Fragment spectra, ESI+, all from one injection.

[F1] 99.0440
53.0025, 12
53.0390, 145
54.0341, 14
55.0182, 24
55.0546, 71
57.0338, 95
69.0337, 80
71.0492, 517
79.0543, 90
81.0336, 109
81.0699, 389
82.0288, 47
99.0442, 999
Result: The ion is C5H7O2+. It comes off at 0.0 min.
Assigned peaks: 53.0390 C4H5+ (CH2O2 lost); 55.0182 C3H3O+ (C2H4O lost); 55.0546 C4H7+ (CO2 lost); 57.0338 C3H5O+ (C2H2O lost); 69.0337 C4H5O+ (CH2O lost); 71.0492 C4H7O+ (CO lost); 81.0336 C5H5O+ (H2O lost); 99.0442 precursor

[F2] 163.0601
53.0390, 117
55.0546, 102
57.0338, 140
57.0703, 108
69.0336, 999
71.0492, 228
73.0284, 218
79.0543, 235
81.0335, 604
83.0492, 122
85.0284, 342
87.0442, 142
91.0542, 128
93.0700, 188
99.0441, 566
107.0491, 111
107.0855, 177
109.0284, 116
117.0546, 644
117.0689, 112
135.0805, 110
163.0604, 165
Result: The ion is C6H11O5+. It comes off at 0.1 min.
Assigned peaks: 53.0390 C4H5+; 55.0546 C4H7+; 57.0338 C3H5O+; 57.0703 C4H9+; 69.0336 C4H5O+ (C2H6O4 lost); 71.0492 C4H7O+ (C2H4O4 lost); 73.0284 C3H5O2+ (C3H6O3 lost); 81.0335 C5H5O+ (CH6O4 lost); 83.0492 C5H7O+ (CH4O4 lost); 85.0284 C4H5O2+ (C2H6O3 lost); 87.0442 C4H7O2+ (C2H4O3 lost); 99.0441 C5H7O2+ (CH2O2 + H2O lost); 109.0284 C6H5O2+ (3 H2O lost); 117.0546 C5H9O3+ (CH2O2 lost); 163.0604 precursor

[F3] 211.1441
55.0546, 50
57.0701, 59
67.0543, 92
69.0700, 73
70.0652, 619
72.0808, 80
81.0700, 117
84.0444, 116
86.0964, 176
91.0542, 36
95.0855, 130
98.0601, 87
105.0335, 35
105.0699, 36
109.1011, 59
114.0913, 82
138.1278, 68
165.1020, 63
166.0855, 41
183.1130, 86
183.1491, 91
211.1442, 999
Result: C11H19N2O2+; most likely C11H18N2O2 as [M+H]+. No structure assigned. It comes off at 0.1 min.
Ranked candidates for C11H18N2O2 [M+H]+: Cyclo(proline-leucine), CC(C)CC1NC(=O)C2CCCN2C1=O (46%); none of these (54%)
Assigned peaks: 55.0546 C4H7+; 57.0701 C4H9+; 67.0543 C5H7+; 69.0700 C5H9+; 70.0652 C4H8N+; 72.0808 C4H10N+; 81.0700 C6H9+; 84.0444 C4H6NO+; 86.0964 C5H12N+; 91.0542 C7H7+; 95.0855 C7H11+; 98.0601 C5H8NO+; 105.0335 C7H5O+; 105.0699 C8H9+; 109.1011 C8H13+; 114.0913 C6H12NO+ (C5H7NO lost); 138.1278 C9H16N+ (C2H3NO2 lost); 165.1020 C9H13N2O+ (C2H6O lost); 166.0855 C9H12NO2+ (C2H7N lost); 183.1130 C9H15N2O2+ (C2H4 lost); 183.1491 C10H19N2O+ (CO lost); 211.1442 precursor

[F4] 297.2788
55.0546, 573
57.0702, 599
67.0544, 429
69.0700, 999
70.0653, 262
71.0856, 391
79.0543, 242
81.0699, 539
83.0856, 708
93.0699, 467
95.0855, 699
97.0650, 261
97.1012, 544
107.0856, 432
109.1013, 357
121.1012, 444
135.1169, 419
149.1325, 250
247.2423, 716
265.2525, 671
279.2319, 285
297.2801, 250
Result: Level 4: C19H36O2 | [M+H]+. It comes off at 0.1 min.
Assigned peaks: 55.0546 C4H7+; 57.0702 C4H9+; 67.0544 C5H7+; 69.0700 C5H9+; 71.0856 C5H11+; 79.0543 C6H7+; 81.0699 C6H9+; 83.0856 C6H11+; 93.0699 C7H9+; 95.0855 C7H11+; 97.0650 C6H9O+; 97.1012 C7H13+; 107.0856 C8H11+; 109.1013 C8H13+; 121.1012 C9H13+; 135.1169 C10H15+; 149.1325 C11H17+; 247.2423 C18H31+ (CH6O2 lost); 265.2525 C18H33O+ (CH4O lost); 297.2801 precursor

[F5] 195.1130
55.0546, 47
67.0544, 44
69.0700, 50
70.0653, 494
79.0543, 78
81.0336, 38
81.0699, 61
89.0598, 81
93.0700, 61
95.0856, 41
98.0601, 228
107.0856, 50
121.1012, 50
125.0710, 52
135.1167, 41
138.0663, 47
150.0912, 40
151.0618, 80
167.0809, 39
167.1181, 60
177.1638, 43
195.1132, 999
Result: The ion is C10H15N2O2+. It comes off at 0.1 min.
Ranked candidates for C10H14N2O2 [M+H]+: O=C1C2CCCN2C(=O)C2CCCN12 (44%); C=CCC1NC(=O)C2CCCN2C1=O (12%); 3,6-bis(prop-2-enyl)piperazine-2,5-dione, C=CCC1NC(=O)C(CC=C)NC1=O (4%); none of these (40%)
Assigned peaks: 55.0546 C4H7+; 67.0544 C5H7+; 69.0700 C5H9+; 70.0653 C4H8N+; 79.0543 C6H7+; 81.0336 C5H5O+; 81.0699 C6H9+; 93.0700 C7H9+; 95.0856 C7H11+; 98.0601 C5H8NO+ (C5H7NO lost); 107.0856 C8H11+ (C2H4N2O2 lost); 121.1012 C9H13+ (CH2N2O2 lost); 125.0710 C6H9N2O+ (C4H6O lost); 150.0912 C9H12NO+ (CH3NO lost); 167.0809 C8H11N2O2+ (C2H4 lost); 167.1181 C9H15N2O+ (CO lost); 195.1132 precursor

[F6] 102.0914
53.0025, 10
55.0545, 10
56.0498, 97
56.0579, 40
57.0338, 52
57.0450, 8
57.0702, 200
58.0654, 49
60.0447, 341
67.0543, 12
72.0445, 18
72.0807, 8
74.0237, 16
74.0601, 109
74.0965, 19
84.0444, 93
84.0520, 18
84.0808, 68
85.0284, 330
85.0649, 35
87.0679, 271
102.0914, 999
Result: The ion is C5H12NO+. It comes off at 0.1 min.
Assigned peaks: 56.0498 C3H6N+ (C2H6O lost); 57.0338 C3H5O+ (C2H7N lost); 57.0702 C4H9+ (CH3NO lost); 58.0654 C3H8N+ (C2H4O lost); 60.0447 C2H6NO+ (C3H6 lost); 72.0445 C3H6NO+ (C2H6 lost); 74.0601 C3H8NO+ (C2H4 lost); 74.0965 C4H12N+ (CO lost); 84.0808 C5H10N+ (H2O lost); 85.0649 C5H9O+ (NH3 lost); 102.0914 precursor

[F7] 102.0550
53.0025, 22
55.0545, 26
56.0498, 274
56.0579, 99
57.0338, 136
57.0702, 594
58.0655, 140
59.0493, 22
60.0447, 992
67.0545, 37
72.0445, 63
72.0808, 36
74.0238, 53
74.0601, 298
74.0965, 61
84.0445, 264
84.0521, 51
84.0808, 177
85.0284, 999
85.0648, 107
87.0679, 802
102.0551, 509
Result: The ion is C4H8NO2+. It comes off at 0.1 min.
Assigned peaks: 56.0498 C3H6N+ (CH2O2 lost); 57.0338 C3H5O+ (CH3NO lost); 58.0655 C3H8N+ (CO2 lost); 60.0447 C2H6NO+ (C2H2O lost); 72.0445 C3H6NO+ (CH2O lost); 74.0238 C2H4NO2+ (C2H4 lost); 74.0601 C3H8NO+ (CO lost); 84.0445 C4H6NO+ (H2O lost); 85.0284 C4H5O2+ (NH3 lost); 102.0551 precursor

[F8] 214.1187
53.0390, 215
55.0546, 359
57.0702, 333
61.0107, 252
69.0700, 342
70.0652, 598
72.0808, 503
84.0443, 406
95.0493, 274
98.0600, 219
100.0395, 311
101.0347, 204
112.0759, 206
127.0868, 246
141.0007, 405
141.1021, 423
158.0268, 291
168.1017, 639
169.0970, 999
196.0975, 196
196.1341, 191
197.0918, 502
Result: The ion is C9H16N3O3+. It comes off at 0.2 min.
Assigned peaks: 53.0390 C4H5+; 55.0546 C4H7+; 57.0702 C4H9+; 69.0700 C5H9+; 70.0652 C4H8N+; 72.0808 C4H10N+; 84.0443 C4H6NO+; 95.0493 C6H7O+; 98.0600 C5H8NO+; 100.0395 C4H6NO2+; 101.0347 C3H5N2O2+; 112.0759 C6H10NO+; 127.0868 C6H11N2O+ (C3H5NO2 lost); 141.1021 C7H13N2O+ (C2H3NO2 lost); 169.0970 C8H13N2O2+ (CH3NO lost); 197.0918 C9H13N2O3+ (NH3 lost)

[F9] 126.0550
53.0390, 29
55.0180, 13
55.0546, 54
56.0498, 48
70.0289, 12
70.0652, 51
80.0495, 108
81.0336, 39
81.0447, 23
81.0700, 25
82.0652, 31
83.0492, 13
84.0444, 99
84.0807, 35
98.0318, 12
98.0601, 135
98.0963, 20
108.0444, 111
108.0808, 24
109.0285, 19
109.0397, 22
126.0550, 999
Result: C6H8NO2+; most likely C6H7NO2 as [M+H]+. No structure assigned. It comes off at 0.2 min.
Ranked candidates for C6H7NO2 [M+H]+: 4-Aminocatechol, Nc1ccc(O)c(O)c1 (13%); 3-aminobenzene-1,2-diol, Nc1cccc(O)c1O (3%); 4-aminobenzene-1,3-diol, Nc1ccc(O)cc1O (3%); none of these (81%)
Assigned peaks: 53.0390 C4H5+ (C2H3NO2 lost); 55.0180 C3H3O+ (C3H5NO lost); 55.0546 C4H7+ (C2HNO2 lost); 56.0498 C3H6N+ (C3H2O2 lost); 70.0289 C3H4NO+ (C3H4O lost); 70.0652 C4H8N+ (C2O2 lost); 80.0495 C5H6N+ (CH2O2 lost); 81.0336 C5H5O+ (CH3NO lost); 82.0652 C5H8N+ (CO2 lost); 83.0492 C5H7O+ (HNCO lost); 84.0444 C4H6NO+ (C2H2O lost); 98.0601 C5H8NO+ (CO lost); 108.0444 C6H6NO+ (H2O lost); 109.0285 C6H5O2+ (NH3 lost); 126.0550 precursor

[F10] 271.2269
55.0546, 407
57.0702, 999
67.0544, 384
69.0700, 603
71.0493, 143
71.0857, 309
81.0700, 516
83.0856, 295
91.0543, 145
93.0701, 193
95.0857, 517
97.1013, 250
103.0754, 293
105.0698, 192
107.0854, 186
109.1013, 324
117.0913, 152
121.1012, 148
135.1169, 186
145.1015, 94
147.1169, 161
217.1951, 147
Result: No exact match. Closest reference: MG 12:0 ([M+H-H2O]+ 257.2111), shifted by +14.0157 (+CH2). That gives C16H31O3+. The formula is firmer than the structure. It comes off at 0.2 min.
Assigned peaks: 55.0546 C4H7+; 57.0702 C4H9+; 67.0544 C5H7+; 69.0700 C5H9+; 71.0493 C4H7O+; 71.0857 C5H11+; 81.0700 C6H9+; 83.0856 C6H11+; 91.0543 C7H7+; 93.0701 C7H9+; 95.0857 C7H11+; 97.1013 C7H13+; 103.0754 C5H11O2+; 105.0698 C8H9+; 107.0854 C8H11+; 109.1013 C8H13+; 117.0913 C6H13O2+; 121.1012 C9H13+; 135.1169 C10H15+; 145.1015 C11H13+; 147.1169 C11H15+

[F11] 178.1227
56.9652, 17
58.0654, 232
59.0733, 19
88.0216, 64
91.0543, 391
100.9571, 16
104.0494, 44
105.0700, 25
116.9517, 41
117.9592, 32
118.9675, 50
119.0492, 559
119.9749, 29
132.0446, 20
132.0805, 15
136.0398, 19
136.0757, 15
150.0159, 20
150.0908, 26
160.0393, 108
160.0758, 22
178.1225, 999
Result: The ion is C11H16NO+. It comes off at 0.3 min.
Ranked candidates for C11H16NO [M]+: trimethyl(phenacyl)azanium, C[N+](C)(C)CC(=O)c1ccccc1 (32%); none of these (68%)
Assigned peaks: 58.0654 C3H8N+; 91.0543 C7H7+ (C4H9NO lost); 104.0494 C7H6N+ (C4H10O lost); 105.0700 C8H9+ (C3H7NO lost); 119.0492 C8H7O+ (C3H9N lost); 150.0908 C9H12NO+ (C2H4 lost); 178.1225 precursor

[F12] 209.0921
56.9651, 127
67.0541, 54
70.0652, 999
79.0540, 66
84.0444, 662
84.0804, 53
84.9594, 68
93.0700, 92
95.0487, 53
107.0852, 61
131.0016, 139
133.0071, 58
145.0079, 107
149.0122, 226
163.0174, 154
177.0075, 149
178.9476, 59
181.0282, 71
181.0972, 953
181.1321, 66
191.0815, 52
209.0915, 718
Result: The ion is C10H13N2O3+. It comes off at 0.3 min.
Ranked candidates: Cyclo(Pro-Glu), O=C(O)CCC1NC(=O)C2CCCN2C1=O as [M+H-H2O]+ (12%); 1,7-diazatricyclo[7.3.0.03,7]dodecane-2,6,8-trione, O=C1C2CCC(=O)N2C(=O)C2CCCN12 as [M+H]+ (7%); PyroGlu-Pro, O=C1CCC(C(=O)N2CCCC2C(=O)O)N1 as [M+H-H2O]+ (6%); none of these (75%)
Assigned peaks: 67.0541 C5H7+; 70.0652 C4H8N+; 79.0540 C6H7+; 84.0444 C4H6NO+; 84.0804 C5H10N+; 93.0700 C7H9+; 95.0487 C6H7O+; 107.0852 C8H11+; 181.0972 C9H13N2O2+ (CO lost); 191.0815 C10H11N2O2+ (H2O lost); 209.0915 precursor

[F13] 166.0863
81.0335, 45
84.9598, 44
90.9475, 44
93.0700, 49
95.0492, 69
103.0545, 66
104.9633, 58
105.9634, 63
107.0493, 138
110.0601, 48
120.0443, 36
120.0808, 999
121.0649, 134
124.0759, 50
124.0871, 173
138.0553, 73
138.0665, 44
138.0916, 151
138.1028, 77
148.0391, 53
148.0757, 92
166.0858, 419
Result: C9H12NO2+; most likely C9H11NO2 as [M+H]+. No structure assigned. It comes off at 0.3 min.
Ranked candidates for C9H11NO2 [M+H]+: Phenylalanine, NC(Cc1ccccc1)C(=O)O (12%); none of these (88%)
Assigned peaks: 81.0335 C5H5O+ (C4H7NO lost); 93.0700 C7H9+ (C2H3NO2 lost); 95.0492 C6H7O+ (C3H5NO lost); 103.0545 C8H7+ (CH5NO2 lost); 107.0493 C7H7O+ (C2H5NO lost); 110.0601 C6H8NO+ (C3H4O lost); 120.0808 C8H10N+ (CH2O2 lost); 121.0649 C8H9O+ (CH3NO lost); 124.0759 C7H10NO+ (C2H2O lost); 138.0553 C7H8NO2+ (C2H4 lost); 138.0916 C8H12NO+ (CO lost); 148.0757 C9H10NO+ (H2O lost); 166.0858 precursor

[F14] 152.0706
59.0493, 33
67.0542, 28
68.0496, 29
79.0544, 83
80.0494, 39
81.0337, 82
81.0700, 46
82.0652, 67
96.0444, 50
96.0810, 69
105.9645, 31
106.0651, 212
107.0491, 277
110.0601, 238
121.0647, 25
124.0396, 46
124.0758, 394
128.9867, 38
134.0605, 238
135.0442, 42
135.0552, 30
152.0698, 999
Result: The ion is C8H10NO2+. It comes off at 0.5 min.
Assigned peaks: 59.0493 C3H7O+ (C5H3NO lost); 67.0542 C5H7+ (C3H3NO2 lost); 68.0496 C4H6N+ (C4H4O2 lost); 79.0544 C6H7+ (C2H3NO2 lost); 80.0494 C5H6N+ (C3H4O2 lost); 81.0337 C5H5O+ (C3H5NO lost); 81.0700 C6H9+ (C2HNO2 lost); 82.0652 C5H8N+ (C3H2O2 lost); 96.0444 C5H6NO+ (C3H4O lost); 96.0810 C6H10N+ (C2O2 lost); 106.0651 C7H8N+ (CH2O2 lost); 107.0491 C7H7O+ (CH3NO lost); 110.0601 C6H8NO+ (C2H2O lost); 124.0396 C6H6NO2+ (C2H4 lost); 124.0758 C7H10NO+ (CO lost); 134.0605 C8H8NO+ (H2O lost); 135.0442 C8H7O2+ (NH3 lost); 152.0698 precursor

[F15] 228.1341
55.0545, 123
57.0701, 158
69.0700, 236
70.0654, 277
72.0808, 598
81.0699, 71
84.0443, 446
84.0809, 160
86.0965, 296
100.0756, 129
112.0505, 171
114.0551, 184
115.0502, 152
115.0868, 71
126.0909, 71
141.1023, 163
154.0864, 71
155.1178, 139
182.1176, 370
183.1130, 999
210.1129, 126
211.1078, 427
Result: The ion is C10H18N3O3+. Class: Carboxylic acids and derivatives. It comes off at 0.5 min.
Ranked candidates for C10H17N3O3 [M+H]+: Cordycedipeptide A, CCC(C)C1NC(=O)C(CC(N)=O)NC1=O (10%); CC(C)C1NC(=O)C(CCC(N)=O)NC1=O (in silico) (9%); CC(C)CC1NC(=O)C(CC(N)=O)NC1=O (7%); none of these (74%)
Assigned peaks: 55.0545 C4H7+; 57.0701 C4H9+; 69.0700 C5H9+; 70.0654 C4H8N+; 72.0808 C4H10N+; 81.0699 C6H9+; 84.0443 C4H6NO+; 84.0809 C5H10N+; 86.0965 C5H12N+; 100.0756 C5H10NO+; 112.0505 C4H6N3O+; 114.0551 C5H8NO2+; 115.0502 C4H7N2O2+; 115.0868 C5H11N2O+; 126.0909 C7H12NO+; 141.1023 C7H13N2O+ (C3H5NO2 lost); 154.0864 C8H12NO2+ (C2H6N2O lost); 155.1178 C8H15N2O+ (C2H3NO2 lost); 183.1130 C9H15N2O2+ (CH3NO lost); 211.1078 C10H15N2O3+ (NH3 lost)

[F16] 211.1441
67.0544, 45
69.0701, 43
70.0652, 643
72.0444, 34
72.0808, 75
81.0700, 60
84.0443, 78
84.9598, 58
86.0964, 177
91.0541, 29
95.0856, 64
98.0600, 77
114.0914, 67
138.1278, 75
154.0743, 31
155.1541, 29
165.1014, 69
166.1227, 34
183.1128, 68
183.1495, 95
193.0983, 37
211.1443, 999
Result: The ion is C11H19N2O2+. Class: Carboxylic acids and derivatives. It comes off at 0.5 min.
Assigned peaks: 67.0544 C5H7+; 69.0701 C5H9+; 70.0652 C4H8N+; 72.0444 C3H6NO+; 72.0808 C4H10N+; 81.0700 C6H9+; 84.0443 C4H6NO+; 86.0964 C5H12N+; 91.0541 C7H7+; 95.0856 C7H11+; 98.0600 C5H8NO+; 114.0914 C6H12NO+ (C5H7NO lost); 138.1278 C9H16N+ (C2H3NO2 lost); 155.1541 C9H19N2+ (C2O2 lost); 165.1014 C9H13N2O+ (C2H6O lost); 166.1227 C10H16NO+ (CH3NO lost); 183.1128 C9H15N2O2+ (C2H4 lost); 183.1495 C10H19N2O+ (CO lost); 211.1443 precursor

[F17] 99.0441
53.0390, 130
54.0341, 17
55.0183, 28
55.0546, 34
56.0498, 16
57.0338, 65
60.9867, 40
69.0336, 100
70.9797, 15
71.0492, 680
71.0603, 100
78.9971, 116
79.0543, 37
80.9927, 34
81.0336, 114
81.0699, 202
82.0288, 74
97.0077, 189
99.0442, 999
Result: The ion is C5H7O2+. It comes off at 0.6 min.
Ranked candidates for C5H6O2 [M+H]+: Furfuryl alcohol, OCc1ccco1 (8%); 2-oxopent-3-enal, CC=CC(=O)C=O (6%); 2H-pyran-5-one, O=C1C=CCOC1 (3%); none of these (83%)
Assigned peaks: 53.0390 C4H5+ (CH2O2 lost); 55.0183 C3H3O+ (C2H4O lost); 55.0546 C4H7+ (CO2 lost); 57.0338 C3H5O+ (C2H2O lost); 69.0336 C4H5O+ (CH2O lost); 71.0492 C4H7O+ (CO lost); 81.0336 C5H5O+ (H2O lost); 99.0442 precursor

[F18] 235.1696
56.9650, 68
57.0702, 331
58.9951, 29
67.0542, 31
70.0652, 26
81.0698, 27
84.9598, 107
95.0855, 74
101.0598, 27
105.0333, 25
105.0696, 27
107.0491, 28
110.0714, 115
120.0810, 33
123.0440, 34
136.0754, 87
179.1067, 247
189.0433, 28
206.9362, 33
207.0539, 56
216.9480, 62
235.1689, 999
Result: The ion is C15H23O2+. It comes off at 0.6 min.
Assigned peaks: 57.0702 C4H9+; 67.0542 C5H7+; 81.0698 C6H9+; 95.0855 C7H11+; 101.0598 C5H9O2+; 105.0333 C7H5O+; 105.0696 C8H9+; 107.0491 C7H7O+; 123.0440 C7H7O2+; 179.1067 C11H15O2+ (C4H8 lost); 235.1689 precursor

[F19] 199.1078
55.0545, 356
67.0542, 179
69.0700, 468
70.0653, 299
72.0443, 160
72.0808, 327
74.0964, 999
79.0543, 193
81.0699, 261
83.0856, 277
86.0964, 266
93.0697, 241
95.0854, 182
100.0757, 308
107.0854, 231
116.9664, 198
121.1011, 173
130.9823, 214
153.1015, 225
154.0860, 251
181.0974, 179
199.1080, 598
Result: C9H15N2O3+; most likely C9H14N2O3 as [M+H]+. No structure assigned. It comes off at 0.6 min.
Assigned peaks: 55.0545 C4H7+; 67.0542 C5H7+; 69.0700 C5H9+; 70.0653 C4H8N+; 72.0443 C3H6NO+; 72.0808 C4H10N+; 74.0964 C4H12N+; 79.0543 C6H7+; 81.0699 C6H9+; 83.0856 C6H11+; 86.0964 C5H12N+; 93.0697 C7H9+; 95.0854 C7H11+; 100.0757 C5H10NO+ (C4H5NO2 lost); 107.0854 C8H11+ (CH4N2O3 lost); 153.1015 C8H13N2O+ (CH2O2 lost); 154.0860 C8H12NO2+ (CH3NO lost); 181.0974 C9H13N2O2+ (H2O lost); 199.1080 precursor

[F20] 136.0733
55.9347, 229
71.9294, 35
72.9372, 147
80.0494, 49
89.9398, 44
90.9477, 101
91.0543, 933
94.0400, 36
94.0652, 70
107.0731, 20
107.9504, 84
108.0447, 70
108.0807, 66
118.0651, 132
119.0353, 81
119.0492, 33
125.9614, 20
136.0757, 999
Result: The ion is C8H10NO+. It comes off at 0.6 min.
Assigned peaks: 80.0494 C5H6N+ (C3H4O lost); 91.0543 C7H7+ (CH3NO lost); 94.0652 C6H8N+ (C2H2O lost); 108.0447 C6H6NO+ (C2H4 lost); 108.0807 C7H10N+ (CO lost); 118.0651 C8H8N+ (H2O lost); 136.0757 precursor

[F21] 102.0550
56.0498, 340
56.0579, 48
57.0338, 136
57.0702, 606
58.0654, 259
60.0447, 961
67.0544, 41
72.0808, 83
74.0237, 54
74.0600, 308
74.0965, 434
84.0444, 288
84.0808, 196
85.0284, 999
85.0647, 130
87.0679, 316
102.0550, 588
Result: The ion is C4H8NO2+. It comes off at 0.7 min.
Assigned peaks: 56.0498 C3H6N+ (CH2O2 lost); 57.0338 C3H5O+ (CH3NO lost); 58.0654 C3H8N+ (CO2 lost); 60.0447 C2H6NO+ (C2H2O lost); 74.0237 C2H4NO2+ (C2H4 lost); 74.0600 C3H8NO+ (CO lost); 84.0444 C4H6NO+ (H2O lost); 85.0284 C4H5O2+ (NH3 lost); 102.0550 precursor

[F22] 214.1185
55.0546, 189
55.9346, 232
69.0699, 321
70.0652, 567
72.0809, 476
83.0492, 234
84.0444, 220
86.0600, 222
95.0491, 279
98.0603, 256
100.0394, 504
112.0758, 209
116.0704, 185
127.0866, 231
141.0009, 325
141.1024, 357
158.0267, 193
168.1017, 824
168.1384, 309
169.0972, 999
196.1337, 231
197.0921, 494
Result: Not annotated. It comes off at 0.7 min.

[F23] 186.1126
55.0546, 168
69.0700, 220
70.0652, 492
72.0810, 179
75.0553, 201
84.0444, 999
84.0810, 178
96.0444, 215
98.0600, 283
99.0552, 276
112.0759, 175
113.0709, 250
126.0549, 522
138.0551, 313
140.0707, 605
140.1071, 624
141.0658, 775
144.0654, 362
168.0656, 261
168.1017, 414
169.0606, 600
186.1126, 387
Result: The ion is C9H16NO3+. It comes off at 0.7 min.
Assigned peaks: 55.0546 C4H7+; 69.0700 C5H9+; 70.0652 C4H8N+; 72.0810 C4H10N+; 84.0444 C4H6NO+; 84.0810 C5H10N+; 96.0444 C5H6NO+ (C4H10O2 lost); 98.0600 C5H8NO+ (C4H8O2 lost); 112.0759 C6H10NO+ (C3H6O2 lost); 126.0549 C6H8NO2+ (C3H8O lost); 138.0551 C7H8NO2+ (C2H8O lost); 140.0707 C7H10NO2+ (C2H6O lost); 140.1071 C8H14NO+ (CH2O2 lost); 144.0654 C6H10NO3+ (C3H6 lost); 168.1017 C9H14NO2+ (H2O lost); 186.1126 precursor

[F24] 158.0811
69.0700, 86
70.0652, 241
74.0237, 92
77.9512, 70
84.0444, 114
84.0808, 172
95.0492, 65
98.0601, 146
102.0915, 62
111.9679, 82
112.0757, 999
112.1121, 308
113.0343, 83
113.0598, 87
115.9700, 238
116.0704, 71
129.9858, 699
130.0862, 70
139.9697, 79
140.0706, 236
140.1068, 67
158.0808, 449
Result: The ion is C7H12NO3+. It comes off at 0.7 min.
Ranked candidates for C7H11NO3 [M+H]+: N-acetylproline, CC(=O)N1CCCC1C(=O)O (10%); none of these (90%)
Assigned peaks: 69.0700 C5H9+ (C2H3NO3 lost); 70.0652 C4H8N+ (C3H4O3 lost); 74.0237 C2H4NO2+ (C5H8O lost); 84.0444 C4H6NO+ (C3H6O2 lost); 84.0808 C5H10N+ (C2H2O3 lost); 95.0492 C6H7O+ (CH5NO2 lost); 98.0601 C5H8NO+ (C2H4O2 lost); 102.0915 C5H12NO+ (C2O2 lost); 112.0757 C6H10NO+ (CH2O2 lost); 113.0598 C6H9O2+ (CH3NO lost); 116.0704 C5H10NO2+ (C2H2O lost); 130.0862 C6H12NO2+ (CO lost); 140.0706 C7H10NO2+ (H2O lost); 158.0808 precursor

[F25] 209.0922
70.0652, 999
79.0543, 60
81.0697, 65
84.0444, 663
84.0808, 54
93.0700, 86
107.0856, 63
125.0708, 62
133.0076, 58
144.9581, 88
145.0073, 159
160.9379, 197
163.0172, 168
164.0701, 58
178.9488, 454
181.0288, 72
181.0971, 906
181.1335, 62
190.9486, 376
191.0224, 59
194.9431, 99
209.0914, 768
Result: The ion is C10H13N2O3+. It comes off at 0.7 min.
Ranked candidates: Cyclo(Pro-Glu), O=C(O)CCC1NC(=O)C2CCCN2C1=O as [M+H-H2O]+ (12%); 1,7-diazatricyclo[7.3.0.03,7]dodecane-2,6,8-trione, O=C1C2CCC(=O)N2C(=O)C2CCCN12 as [M+H]+ (7%); PyroGlu-Pro, O=C1CCC(C(=O)N2CCCC2C(=O)O)N1 as [M+H-H2O]+ (6%); none of these (75%)
Assigned peaks: 70.0652 C4H8N+; 79.0543 C6H7+; 81.0697 C6H9+; 84.0444 C4H6NO+; 84.0808 C5H10N+; 93.0700 C7H9+; 107.0856 C8H11+; 125.0708 C6H9N2O+ (C4H4O2 lost); 164.0701 C9H10NO2+ (CH3NO lost); 181.0971 C9H13N2O2+ (CO lost); 209.0914 precursor

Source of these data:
Instrument: Q Exactive
Run type: blank
Method: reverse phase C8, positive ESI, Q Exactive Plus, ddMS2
Dataset: Mice GIMap Large-Intestine Positive
